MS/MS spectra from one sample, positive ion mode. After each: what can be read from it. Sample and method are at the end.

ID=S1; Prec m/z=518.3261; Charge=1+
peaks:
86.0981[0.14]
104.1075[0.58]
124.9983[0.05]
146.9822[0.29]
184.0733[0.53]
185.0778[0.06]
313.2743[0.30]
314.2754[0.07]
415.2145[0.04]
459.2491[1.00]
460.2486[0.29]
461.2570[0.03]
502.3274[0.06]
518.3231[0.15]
Ion formula C24H50NNaO7P+; adduct and structure open. Likely class: Glycerophospholipids. Retention 6.2 min.
Annotated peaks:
  104.1075: C5H14NO+
  146.9822: C2H5NaO4P+
  313.2743: C19H37O3+
  459.2491: C21H41NaO7P+
  518.3231: precursor

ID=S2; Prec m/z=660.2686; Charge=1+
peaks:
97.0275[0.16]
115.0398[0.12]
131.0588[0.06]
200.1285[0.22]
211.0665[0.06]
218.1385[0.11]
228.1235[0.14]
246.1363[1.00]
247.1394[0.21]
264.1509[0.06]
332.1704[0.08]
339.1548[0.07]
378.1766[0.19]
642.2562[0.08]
C32H35FN9O6+ fits the precursor and fragments; [M+H]+ of C32H34FN9O6. Structure not assigned. Retention 1.1 min.
Annotated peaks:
  97.0275: C3H3N3O+•
  115.0398: C5H7O3+
  200.1285: C10H18NO3+
  218.1385: C10H20NO4+
  642.2562: C32H33FN9O5+

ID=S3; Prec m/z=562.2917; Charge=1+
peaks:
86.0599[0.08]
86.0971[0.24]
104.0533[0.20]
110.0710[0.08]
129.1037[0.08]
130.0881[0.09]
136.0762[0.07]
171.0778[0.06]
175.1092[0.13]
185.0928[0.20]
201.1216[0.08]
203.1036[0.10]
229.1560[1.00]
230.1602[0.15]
Ion C24H44N5O8S+, likely [M+H]+ of C24H43N5O8S; structure open. Retention 2.5 min.
Annotated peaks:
  86.0599: C4H8NO+
  86.0971: C5H12N+
  104.0533: C4H10NS+
  110.0710: C5H8N3+
  136.0762: C8H10NO+
  171.0778: C7H11N2O3+
  185.0928: C8H13N2O3+
  203.1036: C8H15N2O4+
  229.1560: C11H21N2O3+

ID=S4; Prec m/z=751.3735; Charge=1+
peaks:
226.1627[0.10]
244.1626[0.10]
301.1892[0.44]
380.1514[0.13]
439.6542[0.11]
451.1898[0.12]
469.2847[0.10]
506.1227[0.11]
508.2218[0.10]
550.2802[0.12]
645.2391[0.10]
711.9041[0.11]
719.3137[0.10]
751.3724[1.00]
Level 4: C41H47FN8O5 | [M+H]+. Retention 1.8 min.
Annotated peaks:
  244.1626: C17H21F+•
  506.1227: C26H16N7O5+
  508.2218: C31H30N3O4+
  751.3724: precursor

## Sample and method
MS platform: maXis
Study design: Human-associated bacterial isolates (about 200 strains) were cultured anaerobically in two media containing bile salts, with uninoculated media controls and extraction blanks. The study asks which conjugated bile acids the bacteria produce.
Run details: time: 72 h anaerobic incubation; extract: methanol; method: polar C18 reverse phase, positive ESI, maXis Q-ToF; run type: medium control
Dataset: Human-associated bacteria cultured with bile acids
